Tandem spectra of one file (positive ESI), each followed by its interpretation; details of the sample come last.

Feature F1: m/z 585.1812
strong (>30%): 127.0390 [C6H7O3+] 107.0489 [C7H7O+]
medium (5-30%): 279.0856 [C14H15O6+] 217.0492 [C12H9O4+] 145.0491 [C6H9O4+] 151.0394 [C8H7O3+] 128.0422 153.0530 169.0505 235.0585 297.1002
weak (<5%): 236.0666 109.0268 193.0486 108.0496 97.0273 237.0844 558.0142 85.0277 177.0537 129.0406 298.1018
The ion is C26H33O15+. (p = 0.99). It comes off at 173 s.

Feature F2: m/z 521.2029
strong (>30%): 131.0489 [C9H7O+]
medium (5-30%): 163.0756 [C10H11O2+] 161.0602 [C10H9O2+] 103.0541 [C8H7+] 132.0524 133.0638 [C9H9O+]
weak (<5%): 137.0603 [C8H9O2+] 162.0624 164.0771 179.0695 105.0687
The ion is C26H33O11+. (p = 1.00). It comes off at 199 s.

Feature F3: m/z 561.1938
strong (>30%): 561.1936 [C26H34NaO12+ precursor]
medium (5-30%): 399.1433 [C22H23O7+] 351.1034 [C15H20NaO8+] 365.1204 [C16H22NaO8+]
weak (<5%): 433.1130 [C21H21O10+] 400.1453 202.0581 313.0701 [C17H13O6+] 415.0981 [C19H20NaO9+] 150.0807 219.0633 [C10H12NaO4+] 381.1194 163.0710 161.0618 352.1144 175.0395 [C10H7O3+] 283.0608 [C16H11O5+] 245.0878 121.0262 [C5H6NaO2+] 177.0352 337.0775 [C12H17O11+] 177.0529 [C8H10NaO3+] 363.1064 [C18H19O8+] 131.0441 97.0278 [C5H5O2+] 397.0905 [C19H18NaO8+] 366.0977
Ion C26H34NaO12+, likely [M+Na]+ of C26H34O12; structure open. Likely class: Lignan glycosides. (p = 0.94). It comes off at 199 s.
Candidates for C26H34O12 [M+Na]+, with the chance of each: Citrusin A, COc1cc(C=CCO)ccc1OC(CO)C(O)c1ccc(OC2OC(CO)C(O)C(O)C2O)c(OC)c1: 45%; COc1cc(C(O)C(COC2OC(CO)C(O)C(O)C2O)Oc2ccc(C=CCO)cc2OC)ccc1O: 4%; COc1ccc(C=CCO)cc1OC(CO)C(O)c1ccc(OC2OC(CO)C(O)C(O)C2O)c(OC)c1: 3%; none of these: 48%

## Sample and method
Source given for the study: food metagenome
Mass spectrometer: maXis
Method: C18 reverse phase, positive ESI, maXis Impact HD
Material: food
Extract: ethanol-water
Project: GFOP - Food - Plate1-26;28
Accession: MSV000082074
